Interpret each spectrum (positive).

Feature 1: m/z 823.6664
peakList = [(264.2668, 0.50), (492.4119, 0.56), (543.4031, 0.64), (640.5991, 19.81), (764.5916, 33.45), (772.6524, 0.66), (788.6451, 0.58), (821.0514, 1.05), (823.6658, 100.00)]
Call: Lipid SM 41:1;O2 (C46H93N2O6P, [M+Na]+); chains and positions are not fixed. RT 479 s.
Peaks: 764.5916 C43H84NNaO6P+ loss of C3H9N; 823.6658 C46H93N2NaO6P+ precursor

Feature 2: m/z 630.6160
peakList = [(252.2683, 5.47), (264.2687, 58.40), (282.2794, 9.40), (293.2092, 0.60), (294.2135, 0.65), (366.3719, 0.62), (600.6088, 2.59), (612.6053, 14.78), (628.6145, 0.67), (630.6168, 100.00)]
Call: The ion is C42H80NO2+. Class: Sphingolipids. RT 470 s.
Peaks: 252.2683 C17H34N+; 264.2687 C18H34N+; 282.2794 C18H36NO+; 600.6088 C41H78NO+ loss of CH2O; 612.6053 C42H78NO+ loss of H2O

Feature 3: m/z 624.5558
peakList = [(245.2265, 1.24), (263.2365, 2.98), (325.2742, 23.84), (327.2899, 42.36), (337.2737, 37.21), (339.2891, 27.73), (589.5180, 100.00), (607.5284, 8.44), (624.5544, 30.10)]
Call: Lipid: DG 35:2 (C38H70O5, [M+NH4]+). Only the total of carbons and double bonds is known. RT 467 s.
Peaks: 325.2742 C20H37O3+; 327.2899 C20H39O3+; 337.2737 C21H37O3+; 339.2891 C21H39O3+; 589.5180 C38H69O4+ loss of H2O + NH3; 607.5284 C38H71O5+ loss of NH3; 624.5544 C38H74NO5+ precursor

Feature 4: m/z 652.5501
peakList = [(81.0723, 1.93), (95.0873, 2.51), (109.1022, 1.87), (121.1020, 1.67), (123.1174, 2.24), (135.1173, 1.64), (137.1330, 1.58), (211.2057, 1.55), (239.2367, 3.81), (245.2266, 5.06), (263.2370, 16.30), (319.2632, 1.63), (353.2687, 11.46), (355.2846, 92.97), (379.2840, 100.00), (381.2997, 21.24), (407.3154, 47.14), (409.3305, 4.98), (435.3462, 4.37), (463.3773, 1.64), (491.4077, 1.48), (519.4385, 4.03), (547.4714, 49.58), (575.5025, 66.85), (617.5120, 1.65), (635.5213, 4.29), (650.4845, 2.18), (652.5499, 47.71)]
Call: [M+NH4]+ of TG 36:2, C39H70O6 (rule-based lipid annotation). RT 478 s.
Peaks: 245.2266 C18H29+; 263.2370 C18H31O+; 353.2687 C21H37O4+; 355.2846 C21H39O4+; 379.2840 C23H39O4+; 381.2997 C23H41O4+; 407.3154 C25H43O4+; 409.3305 C25H45O4+; 435.3462 C27H47O4+; 519.4385 C33H59O4+; 547.4714 C35H63O4+; 575.5025 C37H67O4+ loss of C2H7NO2; 635.5213 C39H71O6+ loss of NH3; 652.5499 C39H74NO6+ precursor

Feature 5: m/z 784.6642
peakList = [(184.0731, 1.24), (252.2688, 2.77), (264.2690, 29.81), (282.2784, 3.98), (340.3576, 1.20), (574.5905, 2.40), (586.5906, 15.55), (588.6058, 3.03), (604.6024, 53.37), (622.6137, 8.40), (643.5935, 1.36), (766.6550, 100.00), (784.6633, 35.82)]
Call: C46H90NO8+; most likely C46H89NO8 as [M+H]+. No structure assigned. Class: Sphingolipids. RT 470 s.
Peaks: 264.2690 C18H34N+; 586.5906 C40H76NO+; 604.6024 C40H78NO2+; 622.6137 C40H80NO3+; 766.6550 C46H88NO7+ loss of H2O; 784.6633 C46H90NO8+ precursor

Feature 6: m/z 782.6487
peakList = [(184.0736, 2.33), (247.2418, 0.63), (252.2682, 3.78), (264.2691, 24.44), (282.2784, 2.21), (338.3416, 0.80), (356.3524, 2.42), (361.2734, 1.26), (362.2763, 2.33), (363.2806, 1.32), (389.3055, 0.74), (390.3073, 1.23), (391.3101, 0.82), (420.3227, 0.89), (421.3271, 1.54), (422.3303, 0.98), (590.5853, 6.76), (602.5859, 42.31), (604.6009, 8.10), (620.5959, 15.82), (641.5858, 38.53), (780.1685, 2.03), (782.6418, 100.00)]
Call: Lipid: HexCer 18:1;O2/22:1 (C46H87NO8, [M+H]+). Double-bond positions are not determined. RT 464 s.
Peaks: 252.2682 C17H34N+; 264.2691 C18H34N+; 282.2784 C18H36NO+; 356.3524 C22H46NO2+; 590.5853 C39H76NO2+; 602.5859 C40H76NO2+; 604.6009 C40H78NO2+; 620.5959 C40H78NO3+; 641.5858 C43H77O3+

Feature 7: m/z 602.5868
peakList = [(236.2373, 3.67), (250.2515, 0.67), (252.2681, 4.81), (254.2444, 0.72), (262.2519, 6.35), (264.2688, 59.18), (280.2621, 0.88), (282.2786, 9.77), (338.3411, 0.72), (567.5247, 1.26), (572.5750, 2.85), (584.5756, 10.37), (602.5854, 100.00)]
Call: The ion is C40H76NO2+. Class: Sphingolipids. RT 479 s.
Peaks: 236.2373 C16H30N+; 252.2681 C17H34N+; 262.2519 C18H32N+; 264.2688 C18H34N+; 282.2786 C18H36NO+; 572.5750 C39H74NO+ loss of CH2O; 584.5756 C40H74NO+ loss of H2O; 602.5854 C40H76NO2+ precursor

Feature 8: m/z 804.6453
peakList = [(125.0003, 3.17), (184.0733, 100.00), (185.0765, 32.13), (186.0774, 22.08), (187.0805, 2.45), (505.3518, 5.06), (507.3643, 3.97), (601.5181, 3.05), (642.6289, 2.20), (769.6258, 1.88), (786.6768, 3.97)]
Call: Lipid: PC 37:0 (C45H90NO8P, [M+H]+). Only the total of carbons and double bonds is known. RT 476 s.
Peaks: 184.0733 C5H15NO4P+

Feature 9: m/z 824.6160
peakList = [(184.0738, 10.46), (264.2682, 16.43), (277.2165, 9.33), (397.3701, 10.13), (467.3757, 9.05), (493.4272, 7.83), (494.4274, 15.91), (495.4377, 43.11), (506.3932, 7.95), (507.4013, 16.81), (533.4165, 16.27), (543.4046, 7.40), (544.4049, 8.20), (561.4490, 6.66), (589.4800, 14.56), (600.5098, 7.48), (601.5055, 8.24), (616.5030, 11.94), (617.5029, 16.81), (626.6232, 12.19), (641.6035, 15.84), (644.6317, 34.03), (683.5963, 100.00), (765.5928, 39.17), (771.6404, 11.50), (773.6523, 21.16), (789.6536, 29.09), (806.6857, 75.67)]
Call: The ion is best explained as C47H87NO8P+. RT 484 s.
Peaks: 184.0738 C5H15NO4P+; 264.2682 C18H34N+; 277.2165 C18H29O2+; 397.3701 C25H49O3+; 467.3757 C28H51O5+; 493.4272 C31H57O4+; 561.4490 C35H61O5+; 589.4800 C37H65O5+; 600.5098 C35H71NO4P+; 616.5030 C39H68O5+•; 626.6232 C43H80NO+; 644.6317 C43H82NO2+; 683.5963 C45H79O4+

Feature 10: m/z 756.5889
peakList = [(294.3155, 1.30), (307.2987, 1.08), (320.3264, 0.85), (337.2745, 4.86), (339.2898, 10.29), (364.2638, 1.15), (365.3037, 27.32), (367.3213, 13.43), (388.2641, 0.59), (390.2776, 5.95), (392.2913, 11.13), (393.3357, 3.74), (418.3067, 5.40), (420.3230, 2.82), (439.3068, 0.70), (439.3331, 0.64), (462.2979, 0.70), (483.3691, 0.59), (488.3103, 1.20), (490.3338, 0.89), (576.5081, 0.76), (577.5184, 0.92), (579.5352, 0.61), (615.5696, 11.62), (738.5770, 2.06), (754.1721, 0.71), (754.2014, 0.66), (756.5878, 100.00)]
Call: Lipid PE O-38:3 (C43H82NO7P, [M+H]+); chains and positions are not fixed. RT 466 s.
Peaks: 294.3155 C20H40N+; 337.2745 C21H37O3+; 339.2898 C21H39O3+; 365.3037 C23H41O3+; 367.3213 C23H43O3+; 392.2913 C20H43NO4P+; 393.3357 C25H45O3+; 418.3067 C22H45NO4P+; 420.3230 C22H47NO4P+; 615.5696 C41H75O3+; 738.5770 C43H81NO6P+ loss of H2O; 756.5878 C43H83NO7P+ precursor

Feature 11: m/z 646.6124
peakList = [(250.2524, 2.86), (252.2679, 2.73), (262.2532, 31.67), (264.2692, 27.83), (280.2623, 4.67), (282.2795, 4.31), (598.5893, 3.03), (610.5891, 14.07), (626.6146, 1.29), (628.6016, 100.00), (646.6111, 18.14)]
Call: C42H80NO3+; most likely C42H79NO3 as [M+H]+. No structure assigned. Class: Sphingolipids. RT 488 s.
Peaks: 262.2532 C18H32N+; 264.2692 C18H34N+; 280.2623 C18H34NO+; 282.2795 C18H36NO+; 610.5891 C42H76NO+ loss of 2 H2O; 628.6016 C42H78NO2+ loss of H2O; 646.6111 C42H80NO3+ precursor

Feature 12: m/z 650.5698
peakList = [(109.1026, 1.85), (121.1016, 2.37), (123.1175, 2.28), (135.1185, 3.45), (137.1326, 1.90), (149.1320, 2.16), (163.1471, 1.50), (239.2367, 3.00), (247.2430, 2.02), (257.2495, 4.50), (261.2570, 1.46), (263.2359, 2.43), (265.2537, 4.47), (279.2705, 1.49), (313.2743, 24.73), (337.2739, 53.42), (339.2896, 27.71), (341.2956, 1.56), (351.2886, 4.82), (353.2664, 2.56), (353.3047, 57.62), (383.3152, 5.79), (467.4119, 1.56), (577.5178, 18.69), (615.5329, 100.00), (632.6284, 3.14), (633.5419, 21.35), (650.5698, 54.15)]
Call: DG 37:3, C40H72O5, [M+NH4]+; diacylglycerol by its class-specific fragments. Sum composition; the individual chains are not resolved. RT 475 s.
Peaks: 257.2495 C16H33O2+; 265.2537 C18H33O+; 313.2743 C19H37O3+; 337.2739 C21H37O3+; 339.2896 C21H39O3+; 351.2886 C22H39O3+; 353.3047 C22H41O3+; 383.3152 C23H43O4+; 577.5178 C37H69O4+ loss of C3H7NO; 615.5329 C40H71O4+ loss of H2O + NH3; 650.5698 C40H76NO5+ precursor

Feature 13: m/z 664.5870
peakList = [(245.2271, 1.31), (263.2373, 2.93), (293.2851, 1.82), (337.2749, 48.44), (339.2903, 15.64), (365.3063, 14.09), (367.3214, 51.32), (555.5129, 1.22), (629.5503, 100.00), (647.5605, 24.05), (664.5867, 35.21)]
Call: Level 3: DG 18:2_20:1 | C41H74O5 | [M+NH4]+. RT 488 s.
Peaks: 337.2749 C21H37O3+; 339.2903 C21H39O3+; 365.3063 C23H41O3+; 367.3214 C23H43O3+; 629.5503 C41H73O4+ loss of H2O + NH3; 647.5605 C41H75O5+ loss of NH3; 664.5867 C41H78NO5+ precursor

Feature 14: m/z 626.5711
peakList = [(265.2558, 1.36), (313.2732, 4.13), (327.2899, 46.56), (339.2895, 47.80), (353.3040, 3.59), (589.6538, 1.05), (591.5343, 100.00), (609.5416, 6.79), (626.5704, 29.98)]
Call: diacylglycerol; DG 17:0_18:1; C38H72O5; [M+NH4]+. Double-bond positions are not determined. RT 488 s.
Peaks: 313.2732 C19H37O3+; 327.2899 C20H39O3+; 339.2895 C21H39O3+; 591.5343 C38H71O4+ loss of H2O + NH3; 626.5704 C38H76NO5+ precursor

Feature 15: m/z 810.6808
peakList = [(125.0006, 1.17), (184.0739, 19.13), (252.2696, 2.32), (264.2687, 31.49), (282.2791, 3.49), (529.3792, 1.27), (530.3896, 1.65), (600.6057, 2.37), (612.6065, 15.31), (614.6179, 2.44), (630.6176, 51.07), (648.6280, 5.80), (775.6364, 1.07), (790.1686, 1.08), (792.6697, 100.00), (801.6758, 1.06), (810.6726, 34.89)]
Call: Fragments are those of a hexosylceramide. Mass fits HexCer 18:1;O2/24:1, C48H91NO8, as [M+H]+. RT 474 s.
Peaks: 264.2687 C18H34N+; 612.6065 C42H78NO+; 630.6176 C42H80NO2+; 648.6280 C42H82NO3+; 792.6697 C48H90NO7+ loss of H2O

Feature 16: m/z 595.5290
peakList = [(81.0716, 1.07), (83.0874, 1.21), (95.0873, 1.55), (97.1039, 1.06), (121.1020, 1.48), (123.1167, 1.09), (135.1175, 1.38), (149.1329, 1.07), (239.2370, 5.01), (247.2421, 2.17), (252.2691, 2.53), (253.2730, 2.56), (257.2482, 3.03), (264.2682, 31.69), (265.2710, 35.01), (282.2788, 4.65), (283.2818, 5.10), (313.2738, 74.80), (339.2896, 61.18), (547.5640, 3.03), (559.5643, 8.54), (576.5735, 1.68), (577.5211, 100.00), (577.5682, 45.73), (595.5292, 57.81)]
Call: C37H71O5+; most likely C37H70O5 as [M+H]+. No structure assigned. Class: Glycerolipids. RT 475 s.
Peaks: 239.2370 C16H31O+; 313.2738 C19H37O3+; 339.2896 C21H39O3+; 577.5211 C37H69O4+ loss of H2O; 595.5292 C37H71O5+ precursor

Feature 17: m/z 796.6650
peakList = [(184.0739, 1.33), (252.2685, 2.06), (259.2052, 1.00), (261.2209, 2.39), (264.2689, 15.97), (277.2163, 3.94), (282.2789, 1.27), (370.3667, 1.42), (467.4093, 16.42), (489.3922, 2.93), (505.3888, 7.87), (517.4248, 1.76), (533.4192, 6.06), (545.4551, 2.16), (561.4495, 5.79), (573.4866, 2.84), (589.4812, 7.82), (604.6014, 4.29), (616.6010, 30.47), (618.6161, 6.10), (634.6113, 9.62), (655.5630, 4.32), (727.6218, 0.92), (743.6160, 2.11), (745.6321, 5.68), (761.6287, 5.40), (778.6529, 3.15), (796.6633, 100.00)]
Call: [M+H]+ of HexCer 18:1;O2/23:1, C47H89NO8 (rule-based lipid annotation). Double-bond positions are not determined. RT 479 s.
Peaks: 252.2685 C17H34N+; 261.2209 C18H29O+; 264.2689 C18H34N+; 277.2163 C18H29O2+; 282.2789 C18H36NO+; 370.3667 C23H48NO2+; 467.4093 C29H55O4+; 604.6014 C40H78NO2+; 616.6010 C41H78NO2+; 618.6161 C41H80NO2+; 634.6113 C41H80NO3+; 743.6160 C47H83O6+ loss of 2 H2O + NH3; 761.6287 C47H85O7+ loss of H2O + NH3; 778.6529 C47H88NO7+ loss of H2O; 796.6633 C47H90NO8+ precursor

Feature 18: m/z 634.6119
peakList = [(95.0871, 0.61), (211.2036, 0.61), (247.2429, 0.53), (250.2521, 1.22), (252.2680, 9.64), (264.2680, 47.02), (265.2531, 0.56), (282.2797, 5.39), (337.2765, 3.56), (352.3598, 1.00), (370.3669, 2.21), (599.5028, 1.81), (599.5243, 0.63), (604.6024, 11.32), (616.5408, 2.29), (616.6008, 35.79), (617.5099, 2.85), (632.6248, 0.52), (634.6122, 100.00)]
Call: Cer 18:1;O2/23:1, C41H79NO3, [M+H]+; ceramide by its class-specific fragments. Double-bond positions are not determined. RT 478 s.
Peaks: 252.2680 C17H34N+; 264.2680 C18H34N+; 282.2797 C18H36NO+; 370.3669 C23H48NO2+; 604.6024 C40H78NO2+ loss of CH2O; 616.6008 C41H78NO2+ loss of H2O; 634.6122 C41H80NO3+ precursor

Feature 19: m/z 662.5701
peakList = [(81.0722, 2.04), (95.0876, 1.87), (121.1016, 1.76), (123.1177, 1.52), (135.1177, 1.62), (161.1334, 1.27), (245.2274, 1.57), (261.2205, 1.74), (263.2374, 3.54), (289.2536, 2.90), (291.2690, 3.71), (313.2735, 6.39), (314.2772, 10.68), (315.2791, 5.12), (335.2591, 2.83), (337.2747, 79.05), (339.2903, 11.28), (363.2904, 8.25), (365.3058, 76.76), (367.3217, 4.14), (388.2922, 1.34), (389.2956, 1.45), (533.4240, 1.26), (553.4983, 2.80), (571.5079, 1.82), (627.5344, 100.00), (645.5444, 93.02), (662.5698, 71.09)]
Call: Level 3: DG 18:2_20:2 | C41H72O5 | [M+NH4]+. RT 465 s.
Peaks: 313.2735 C19H37O3+; 337.2747 C21H37O3+; 339.2903 C21H39O3+; 363.2904 C23H39O3+; 365.3058 C23H41O3+; 367.3217 C23H43O3+; 627.5344 C41H71O4+ loss of H2O + NH3; 645.5444 C41H73O5+ loss of NH3; 662.5698 C41H76NO5+ precursor

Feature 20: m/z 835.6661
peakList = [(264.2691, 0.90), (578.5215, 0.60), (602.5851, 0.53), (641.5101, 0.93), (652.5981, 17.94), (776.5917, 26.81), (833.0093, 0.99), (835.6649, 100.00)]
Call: Lipid SM 42:2;O2 (C47H93N2O6P, [M+Na]+); chains and positions are not fixed. RT 464 s.
Peaks: 776.5917 C44H84NNaO6P+ loss of C3H9N; 835.6649 C47H93N2NaO6P+ precursor

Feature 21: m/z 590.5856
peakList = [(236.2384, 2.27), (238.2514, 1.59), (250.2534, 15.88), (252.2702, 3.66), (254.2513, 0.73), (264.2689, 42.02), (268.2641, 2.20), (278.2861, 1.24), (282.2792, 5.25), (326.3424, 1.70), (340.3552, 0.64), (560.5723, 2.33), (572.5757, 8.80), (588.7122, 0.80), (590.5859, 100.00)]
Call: Lipid: Cer 39:1;O2 (C39H77NO3, [M+H-H2O]+). RT 492 s.
Peaks: 236.2384 C16H30N+; 250.2534 C17H32N+; 252.2702 C17H34N+; 264.2689 C18H34N+; 268.2641 C17H34NO+; 282.2792 C18H36NO+; 326.3424 C21H44NO+; 572.5757 C39H74NO+ loss of H2O; 590.5859 C39H76NO2+ precursor

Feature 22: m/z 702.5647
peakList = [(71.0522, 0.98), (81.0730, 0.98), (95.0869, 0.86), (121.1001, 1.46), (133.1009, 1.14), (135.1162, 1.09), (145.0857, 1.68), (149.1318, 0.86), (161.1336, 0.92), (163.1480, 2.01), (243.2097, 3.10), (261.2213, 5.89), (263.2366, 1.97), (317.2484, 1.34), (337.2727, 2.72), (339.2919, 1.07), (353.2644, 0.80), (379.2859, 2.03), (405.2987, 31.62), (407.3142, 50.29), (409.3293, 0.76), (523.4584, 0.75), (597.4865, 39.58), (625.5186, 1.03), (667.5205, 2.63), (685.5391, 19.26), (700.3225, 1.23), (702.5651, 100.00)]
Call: C43H76NO6+; most likely C43H72O6 as [M+NH4]+. No structure assigned. Class: Glycerolipids. RT 475 s.
Peaks: 243.2097 C18H27+; 261.2213 C18H29O+; 337.2727 C21H37O3+; 379.2859 C23H39O4+; 405.2987 C25H41O4+; 407.3142 C25H43O4+; 597.4865 C39H65O4+; 685.5391 C43H73O6+ loss of NH3; 702.5651 C43H76NO6+ precursor

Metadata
Organism or sample type: Rattus norvegicus
Study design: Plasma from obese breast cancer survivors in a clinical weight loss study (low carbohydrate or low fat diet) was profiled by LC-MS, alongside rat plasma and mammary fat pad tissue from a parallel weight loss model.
Material: mammary gland fat pad
Method: QTOF positive mode
Project: Metabolomics Workbench ST000661 - GNPS - CHOICE clinical weight loss study
Tags: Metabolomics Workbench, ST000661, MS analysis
